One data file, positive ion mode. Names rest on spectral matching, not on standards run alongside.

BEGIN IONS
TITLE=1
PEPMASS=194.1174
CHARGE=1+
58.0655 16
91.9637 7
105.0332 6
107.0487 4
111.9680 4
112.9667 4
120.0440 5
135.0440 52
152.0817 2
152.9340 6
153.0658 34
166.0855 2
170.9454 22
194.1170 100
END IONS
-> Ion formula C11H16NO2+; adduct and structure open. Observed at 514 s.
Annotated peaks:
  m/z 58.0655 C3H8N+
  m/z 105.0332 C7H5O+ (loss of C4H11NO)
  m/z 107.0487 C7H7O+ (loss of C4H9NO)
  m/z 120.0440 C7H6NO+ (loss of C4H10O)
  m/z 135.0440 C8H7O2+ (loss of C3H9N)
  m/z 166.0855 C9H12NO2+ (loss of C2H4)
  m/z 194.1170 C11H16NO2+ (precursor)

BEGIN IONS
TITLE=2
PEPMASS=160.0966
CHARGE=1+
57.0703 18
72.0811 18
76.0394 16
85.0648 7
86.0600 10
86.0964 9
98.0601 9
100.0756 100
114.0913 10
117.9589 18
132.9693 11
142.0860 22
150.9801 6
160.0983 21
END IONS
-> Ion C7H14NO3+, likely [M+H]+ of C7H13NO3; structure open. Observed at 525 s.
Possible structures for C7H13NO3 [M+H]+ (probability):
  Gly-C5:0, CCCCC(=O)NCC(=O)O 16%
  Isovalerylglycine, CC(C)CC(=O)NCC(=O)O 5%
  2-methylbutyrylglycine, CCC(C)C(=O)NCC(=O)O 3%
  something else 76%
Annotated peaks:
  m/z 57.0703 C4H9+
  m/z 72.0811 C4H10N+ (loss of C3H4O3)
  m/z 76.0394 C2H6NO2+ (loss of C5H8O)
  m/z 85.0648 C5H9O+ (loss of C2H5NO2)
  m/z 86.0600 C4H8NO+ (loss of C3H6O2)
  m/z 86.0964 C5H12N+ (loss of C2H2O3)
  m/z 98.0601 C5H8NO+ (loss of C2H6O2)
  m/z 100.0756 C5H10NO+ (loss of C2H4O2)
  m/z 114.0913 C6H12NO+ (loss of CH2O2)
  m/z 142.0860 C7H12NO2+ (loss of H2O)
  m/z 160.0983 C7H14NO3+ (precursor)

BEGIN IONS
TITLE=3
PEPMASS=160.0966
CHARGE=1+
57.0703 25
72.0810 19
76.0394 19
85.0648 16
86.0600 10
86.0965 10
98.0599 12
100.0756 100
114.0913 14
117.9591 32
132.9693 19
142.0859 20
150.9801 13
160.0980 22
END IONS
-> Ion C7H14NO3+, likely [M+H]+ of C7H13NO3; structure open. Observed at 495 s.
Possible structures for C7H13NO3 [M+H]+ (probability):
  Gly-C5:0, CCCCC(=O)NCC(=O)O 17%
  Isovalerylglycine, CC(C)CC(=O)NCC(=O)O 5%
  2-methylbutyrylglycine, CCC(C)C(=O)NCC(=O)O 3%
  something else 75%
Annotated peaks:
  m/z 57.0703 C4H9+
  m/z 72.0810 C4H10N+ (loss of C3H4O3)
  m/z 76.0394 C2H6NO2+ (loss of C5H8O)
  m/z 85.0648 C5H9O+ (loss of C2H5NO2)
  m/z 86.0600 C4H8NO+ (loss of C3H6O2)
  m/z 86.0965 C5H12N+ (loss of C2H2O3)
  m/z 98.0599 C5H8NO+ (loss of C2H6O2)
  m/z 100.0756 C5H10NO+ (loss of C2H4O2)
  m/z 114.0913 C6H12NO+ (loss of CH2O2)
  m/z 142.0859 C7H12NO2+ (loss of H2O)
  m/z 160.0980 C7H14NO3+ (precursor)

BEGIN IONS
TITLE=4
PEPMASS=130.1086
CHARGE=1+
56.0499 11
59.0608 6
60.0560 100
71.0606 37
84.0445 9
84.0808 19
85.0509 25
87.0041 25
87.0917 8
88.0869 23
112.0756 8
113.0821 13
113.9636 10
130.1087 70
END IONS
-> Ion C4H12N5+, likely [M+H]+ of C4H11N5; structure open. Class: Organonitrogen compounds. Observed at 556 s.
Annotated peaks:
  m/z 59.0608 C2H7N2+ (loss of C2H5N3)
  m/z 71.0606 C3H7N2+ (loss of CH5N3)
  m/z 88.0869 C3H10N3+ (loss of CH2N2)
  m/z 113.0821 C4H9N4+ (loss of NH3)
  m/z 130.1087 C4H12N5+ (precursor)

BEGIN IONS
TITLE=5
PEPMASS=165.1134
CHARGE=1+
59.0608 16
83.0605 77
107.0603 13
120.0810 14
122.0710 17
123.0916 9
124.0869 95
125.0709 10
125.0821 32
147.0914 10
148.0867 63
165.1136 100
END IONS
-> Ion formula C8H13N4+; adduct and structure open. Observed at 575 s.
Annotated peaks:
  m/z 59.0608 C2H7N2+
  m/z 83.0605 C4H7N2+ (loss of C4H6N2)
  m/z 107.0603 C6H7N2+ (loss of C2H6N2)
  m/z 122.0710 C6H8N3+ (loss of C2H5N)
  m/z 123.0916 C7H11N2+ (loss of CH2N2)
  m/z 124.0869 C6H10N3+ (loss of C2H3N)
  m/z 125.0821 C5H9N4+ (loss of C3H4)
  m/z 148.0867 C8H10N3+ (loss of NH3)
  m/z 165.1136 C8H13N4+ (precursor)

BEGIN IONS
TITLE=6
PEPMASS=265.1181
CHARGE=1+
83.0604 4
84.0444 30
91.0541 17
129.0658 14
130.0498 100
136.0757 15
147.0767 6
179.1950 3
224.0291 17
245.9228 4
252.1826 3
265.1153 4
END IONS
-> [M+H]+ of Phenylacetylglutamine (C13H16N2O4); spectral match. C(CC(N)=O)C(NC(=O)Cc1ccccc1)C(=O)O. Observed at 542 s.
Annotated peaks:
  m/z 83.0604 C4H7N2+
  m/z 84.0444 C4H6NO+
  m/z 91.0541 C7H7+ benzyl/tropylium
  m/z 129.0658 C5H9N2O2+
  m/z 130.0498 C5H8NO3+
  m/z 136.0757 C8H10NO+
  m/z 147.0767 C5H11N2O3+
  m/z 265.1153 C13H17N2O4+ (precursor)

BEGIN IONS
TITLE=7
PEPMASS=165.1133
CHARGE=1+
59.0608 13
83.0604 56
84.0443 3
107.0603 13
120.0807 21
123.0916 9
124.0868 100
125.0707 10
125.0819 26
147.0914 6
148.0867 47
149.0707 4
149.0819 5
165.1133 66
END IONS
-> Ion formula C8H13N4+; adduct and structure open. Observed at 545 s.
Annotated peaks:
  m/z 59.0608 C2H7N2+
  m/z 83.0604 C4H7N2+ (loss of C4H6N2)
  m/z 107.0603 C6H7N2+ (loss of C2H6N2)
  m/z 123.0916 C7H11N2+ (loss of CH2N2)
  m/z 124.0868 C6H10N3+ (loss of C2H3N)
  m/z 125.0819 C5H9N4+ (loss of C3H4)
  m/z 148.0867 C8H10N3+ (loss of NH3)
  m/z 149.0819 C7H9N4+ (loss of CH4)
  m/z 165.1133 C8H13N4+ (precursor)

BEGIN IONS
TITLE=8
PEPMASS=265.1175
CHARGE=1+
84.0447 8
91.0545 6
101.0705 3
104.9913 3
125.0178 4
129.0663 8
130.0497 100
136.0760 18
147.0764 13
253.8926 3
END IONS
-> Phenylacetylglutamine, C13H16N2O4, [M+H]+, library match (level 2). SMILES NC(=O)CCC(NC(=O)Cc1ccccc1)C(=O)O. Observed at 509 s.
Annotated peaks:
  m/z 84.0447 C4H6NO+
  m/z 91.0545 C7H7+ benzyl/tropylium
  m/z 101.0705 C4H9N2O+
  m/z 129.0663 C5H9N2O2+
  m/z 130.0497 C5H8NO3+
  m/z 136.0760 C8H10NO+
  m/z 147.0764 C5H11N2O3+

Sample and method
Sample origin: Homo sapiens
Acquired on: Q Exactive
Study design: Urine from children with or without type 1 diabetes and with normal weight or overweight was profiled by untargeted LC-MS/MS. The dataset served as a test set for Ion Identity Molecular Networking. Solvent blanks were included.
Material: urine
Clinical group: no diabetes, overweight
Method: C18 RP-UHPLC, positive mode, Q Exactive
Project: IIN - Seed Urine Data
